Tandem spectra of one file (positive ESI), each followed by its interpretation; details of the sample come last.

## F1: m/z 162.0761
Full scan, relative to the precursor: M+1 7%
70.0656   10.6 C4H8N+
73.0289   100.0 C3H5O2+
116.0712   23.4 C5H10NO2+
162.0766   2.8 precursor
Best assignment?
The ion is C6H12NO4+. Eluted at 12.9 min. Collision energy 35.

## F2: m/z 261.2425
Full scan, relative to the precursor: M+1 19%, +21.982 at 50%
57.0703   36.6 C4H9+
59.0495   100.0 C3H7O+
71.0860   27.4 C5H11+
85.1017   19.9 C6H13+
103.0759   32.6 C5H11O2+
121.0863   3.3
175.1392   2.3
What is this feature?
Likely formula C15H32O3 ([M+H]+, ion C15H33O3+). Likely class: Organooxygen compounds. Eluted at 12.8 min. Collision energy 35.
Candidates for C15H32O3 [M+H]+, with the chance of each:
1-[2-(2-methoxyethoxy)ethoxy]decane, CCCCCCCCCCOCCOCCOC (45%)
other (55%)

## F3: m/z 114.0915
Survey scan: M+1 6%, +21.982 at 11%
55.0181   3.5 C3H3O+
55.0546   6.4 C4H7+
55.0559   1.2
58.0543   1.1
67.0545   2.6 C5H7+
68.0498   2.0 C4H6N+
69.0703   13.4 C5H9+
72.0811   1.3 C4H10N+
79.0547   12.9 C6H7+
85.9018   1.2
96.0813   7.2 C6H10N+
97.0652   1.1 C6H9O+
114.0919   100.0 precursor
Annotation?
The ion is C6H12NO+. Eluted at 12.8 min. Collision energy 35.

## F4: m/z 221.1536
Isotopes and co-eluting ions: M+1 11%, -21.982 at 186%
55.0544   30.6 C4H7+
57.0703   100.0 C4H9+
67.0545   37.7 C5H7+
69.0701   31.9 C5H9+
79.0546   22.6 C6H7+
81.0702   37.5 C6H9+
83.0859   35.7 C6H11+
93.0706   23.9 C7H9+
95.0858   23.2 C7H11+
107.0858   34.7 C8H11+
109.0652   24.9 C7H9O+
109.1016   68.5 C8H13+
111.0809   67.6 C7H11O+
119.0861   35.8 C9H11+
121.0652   42.0 C8H9O+
133.1015   21.4 C10H13+
137.0968   48.1 C9H13O+
153.0915   30.2 C9H13O2+
165.0916   43.9 C10H13O2+
175.1487   33.0 C13H19+
193.1594   69.4 C13H21O+
221.1542   31.3 precursor
Annotation?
The ion is C14H21O2+. Eluted at 12.8 min. Collision energy 35.

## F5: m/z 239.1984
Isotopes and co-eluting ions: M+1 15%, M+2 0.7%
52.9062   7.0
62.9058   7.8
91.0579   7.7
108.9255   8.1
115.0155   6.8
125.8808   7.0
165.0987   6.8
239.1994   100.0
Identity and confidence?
No annotation. Eluted at 12.8 min. Collision energy 35.

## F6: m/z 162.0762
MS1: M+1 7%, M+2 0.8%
70.0656   11.5 C4H8N+
73.0289   100.0 C3H5O2+
116.0712   26.4 C5H10NO2+
162.0767   2.9 precursor
What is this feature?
The ion is C6H12NO4+. Eluted at 12.8 min. Collision energy 35.

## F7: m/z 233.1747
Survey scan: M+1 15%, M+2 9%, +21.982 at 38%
57.0339   100.0 C3H5O+
59.0495   38.5 C3H7O+
80.9482   4.4
81.0703   5.3 C6H9+
Identity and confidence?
The ion is C12H25O4+. Eluted at 12.8 min. Collision energy 35.
Candidates, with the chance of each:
C=CCOCC(C)OCC(C)OCC(C)O as [M+H]+ (5%)
Tetrapropylene glycol, CC(O)COC(C)COC(C)COC(C)CO as [M+H-H2O]+ (5%)
other (90%)

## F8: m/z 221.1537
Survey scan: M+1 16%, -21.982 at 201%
55.0546   23.8 C4H7+
57.0703   100.0 C4H9+
67.0546   21.5 C5H7+
69.0702   39.3 C5H9+
81.0701   39.7 C6H9+
83.0859   35.4 C6H11+
95.0859   16.3 C7H11+
105.0703   29.2 C8H9+
107.0858   28.1 C8H11+
109.1016   47.0 C8H13+
111.0810   73.4 C7H11O+
119.0860   19.3 C9H11+
121.0653   34.2 C8H9O+
123.0807   18.3 C8H11O+
133.1016   19.8 C10H13+
135.1175   15.5 C10H15+
137.0966   48.3 C9H13O+
153.0913   28.2 C9H13O2+
165.0916   31.4 C10H13O2+
175.1488   43.1 C13H19+
193.1594   52.0 C13H21O+
221.1544   22.6 precursor
Best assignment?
The ion is C14H21O2+. Eluted at 12.8 min. Collision energy 35.

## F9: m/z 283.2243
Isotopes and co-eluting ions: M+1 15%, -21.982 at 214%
57.0702   12.0 C4H9+
57.0831   4.0
64.9644   3.9
69.0702   6.8 C5H9+
71.0858   5.5 C5H11+
81.0703   8.5 C6H9+
83.0859   7.9 C6H11+
95.0863   5.6 C7H11+
121.1017   6.0 C9H13+
135.1171   5.4 C10H15+
208.2148   4.3
253.9913   4.2
283.2254   100.0 precursor
What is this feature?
Likely formula C15H32O3 ([M+Na]+, ion C15H32NaO3+). Likely class: Organooxygen compounds. Another ion of the same compound would help confirm this. Eluted at 12.8 min. Collision energy 35.

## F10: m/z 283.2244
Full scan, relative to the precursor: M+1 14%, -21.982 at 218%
55.0545   5.7 C4H7+
57.0702   6.3 C4H9+
67.0544   4.0 C5H7+
69.0702   7.5 C5H9+
81.0703   5.2 C6H9+
83.0859   6.4 C6H11+
95.0861   6.5 C7H11+
119.9971   3.7
121.1016   4.2 C9H13+
135.1177   4.4 C10H15+
271.0869   3.5
283.2257   100.0 precursor
Identity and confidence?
Likely formula C15H32O3 ([M+Na]+, ion C15H32NaO3+). Likely class: Organooxygen compounds. Another ion of the same compound would help confirm this. Eluted at 12.8 min. Collision energy 35.

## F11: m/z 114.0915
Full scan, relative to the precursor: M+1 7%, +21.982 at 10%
51.9923   0.9
55.0182   2.5 C3H3O+
55.0546   4.9 C4H7+
67.0545   2.8 C5H7+
68.0499   1.7 C4H6N+
69.0703   12.1 C5H9+
71.9790   1.2
78.9545   1.0
79.0547   12.8 C6H7+
81.0575   1.0
95.0496   1.2
96.0813   7.5 C6H10N+
97.0652   2.4 C6H9O+
110.1225   1.2
114.0919   100.0 precursor
Identity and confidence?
The ion is C6H12NO+. Eluted at 12.7 min. Collision energy 35.

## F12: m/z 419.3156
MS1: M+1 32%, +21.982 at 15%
57.0703   24.3 C4H9+
67.9335   2.7
71.0860   46.4 C5H11+
85.1017   26.6 C6H13+
89.0768   2.9
149.0240   100.0 C8H5O3+
167.0346   5.8 C8H7O4+
290.0045   2.7
375.8705   2.9
Which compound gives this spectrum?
Level 4: C26H42O4 | [M+H]+. Eluted at 12.9 min. Collision energy 35.

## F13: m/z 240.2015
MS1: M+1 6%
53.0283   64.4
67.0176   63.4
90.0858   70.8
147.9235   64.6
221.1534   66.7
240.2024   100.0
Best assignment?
No annotation. Eluted at 12.7 min. Collision energy 35.

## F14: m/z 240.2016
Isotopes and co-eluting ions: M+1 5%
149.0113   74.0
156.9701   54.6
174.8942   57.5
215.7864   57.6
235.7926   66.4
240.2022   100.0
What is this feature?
Unassigned. Eluted at 12.8 min. Collision energy 35.

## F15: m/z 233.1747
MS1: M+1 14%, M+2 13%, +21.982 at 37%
57.0339   100.0 C3H5O+
59.0496   23.2 C3H7O+
69.0703   3.8
81.0702   8.9 C6H9+
157.8839   4.4
191.1002   4.0
224.8959   4.4
What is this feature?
The ion is C12H25O4+. Eluted at 12.9 min. Collision energy 35.
Candidates, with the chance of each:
C=CCOCC(C)OCC(C)OCC(C)O as [M+H]+ (5%)
Tetrapropylene glycol, CC(O)COC(C)COC(C)COC(C)CO as [M+H-H2O]+ (5%)
other (90%)

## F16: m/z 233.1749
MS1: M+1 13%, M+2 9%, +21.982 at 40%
57.0339   100.0 C3H5O+
59.0495   38.1 C3H7O+
81.0702   6.4 C6H9+
115.0758   7.5 C6H11O2+
141.0666   6.1
149.8372   3.8
202.0828   3.8
Best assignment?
The ion is C12H25O4+. Eluted at 12.7 min. Collision energy 35.
Candidates, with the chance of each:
C=CCOCC(C)OCC(C)OCC(C)O as [M+H]+ (5%)
Tetrapropylene glycol, CC(O)COC(C)COC(C)COC(C)CO as [M+H-H2O]+ (5%)
other (90%)

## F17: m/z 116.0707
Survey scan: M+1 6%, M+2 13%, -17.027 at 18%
55.0545   30.1 C4H7+
69.0703   20.4
70.0654   70.6 C4H8N+
71.0494   23.1 C4H7O+
84.0448   30.6 C4H6NO+
88.0237   18.6
88.0761   100.0 C4H10NO+
100.8693   24.9
116.0710   32.1 precursor
What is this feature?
The ion is C5H10NO2+. Eluted at 12.9 min. Collision energy 35.

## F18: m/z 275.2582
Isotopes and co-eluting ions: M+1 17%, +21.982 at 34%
57.0703   28.8 C4H9+
59.0495   100.0 C3H7O+
69.0702   5.2 C5H9+
71.0860   61.0 C5H11+
83.0859   3.1
85.1017   46.4 C6H13+
117.0916   7.2 C6H13O2+
135.1020   2.4
What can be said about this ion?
Likely formula C16H34O3 ([M+H]+, ion C16H35O3+). Eluted at 12.8 min. Collision energy 35.
Candidates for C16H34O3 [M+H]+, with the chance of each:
1-(1-decoxypropan-2-yloxy)propan-2-ol, CCCCCCCCCCOCC(C)OCC(C)O (11%)
CC(C)CCCC(C)CCOCC(C)OCC(C)O (in silico) (8%)
other (81%)

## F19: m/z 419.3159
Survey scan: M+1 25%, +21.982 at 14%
57.0703   26.4 C4H9+
60.9803   3.0
68.9960   2.8
71.0860   57.3 C5H11+
85.1017   29.8 C6H13+
149.0240   100.0 C8H5O3+
167.0343   3.2
191.7886   2.8
270.7909   2.8
279.7363   2.9
Which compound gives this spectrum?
Level 4: C26H42O4 | [M+H]+. Eluted at 12.7 min. Collision energy 35.

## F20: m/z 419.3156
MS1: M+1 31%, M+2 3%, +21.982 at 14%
57.0703   26.0 C4H9+
58.9613   2.9
67.0099   2.8
71.0860   63.0 C5H11+
85.1017   31.0 C6H13+
149.0240   100.0 C8H5O3+
167.0342   5.3 C8H7O4+
171.2114   3.2
251.2126   3.0
Identity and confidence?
Ion C26H43O4+; neutral C26H42O4, RDBE 6; structure open. Eluted at 12.8 min. Collision energy 35.

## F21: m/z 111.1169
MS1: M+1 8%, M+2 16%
55.0181   28.0
55.0545   83.7 C4H7+
57.9223   28.0
69.0701   100.0 C5H9+
What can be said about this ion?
The ion is C8H15+. Eluted at 12.9 min. Collision energy 35.

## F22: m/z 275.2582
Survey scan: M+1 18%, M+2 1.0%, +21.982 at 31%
57.0703   29.4 C4H9+
59.0495   100.0 C3H7O+
69.0702   3.6
71.0860   62.8 C5H11+
83.0860   3.2
85.1017   50.4 C6H13+
117.0915   7.7 C6H13O2+
What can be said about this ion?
Likely formula C16H34O3 ([M+H]+, ion C16H35O3+). Eluted at 12.8 min. Collision energy 35.
Candidates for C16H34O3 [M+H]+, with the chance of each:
1-(1-decoxypropan-2-yloxy)propan-2-ol, CCCCCCCCCCOCC(C)OCC(C)O (11%)
CC(C)CCCC(C)CCOCC(C)OCC(C)O (in silico) (8%)
other (81%)

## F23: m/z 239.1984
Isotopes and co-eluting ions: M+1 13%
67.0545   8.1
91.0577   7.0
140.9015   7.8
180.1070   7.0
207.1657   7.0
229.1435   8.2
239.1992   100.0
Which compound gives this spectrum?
Unassigned. Eluted at 12.7 min. Collision energy 35.

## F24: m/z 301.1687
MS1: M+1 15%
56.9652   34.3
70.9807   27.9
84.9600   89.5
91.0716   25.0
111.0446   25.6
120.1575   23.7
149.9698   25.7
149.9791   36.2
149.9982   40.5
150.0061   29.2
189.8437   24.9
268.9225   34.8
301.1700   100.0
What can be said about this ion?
Unknown. Eluted at 12.8 min. Collision energy 35.

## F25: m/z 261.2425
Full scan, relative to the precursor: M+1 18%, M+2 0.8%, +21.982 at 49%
57.0703   33.3 C4H9+
59.0495   100.0 C3H7O+
71.0860   27.6 C5H11+
85.1017   18.8 C6H13+
103.0759   28.2 C5H11O2+
121.0861   2.3
189.8373   2.1
What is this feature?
Likely formula C15H32O3 ([M+H]+, ion C15H33O3+). Likely class: Organooxygen compounds. Eluted at 12.7 min. Collision energy 35.
Candidates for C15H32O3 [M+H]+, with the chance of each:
1-[2-(2-methoxyethoxy)ethoxy]decane, CCCCCCCCCCOCCOCCOC (45%)
other (55%)

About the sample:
Organism or sample type: Vibrio cholerae
MS platform: Thermo Fusion Orbitrap
Material: bacterial cells
Method: rp pos
Strain: N16961 background
Study: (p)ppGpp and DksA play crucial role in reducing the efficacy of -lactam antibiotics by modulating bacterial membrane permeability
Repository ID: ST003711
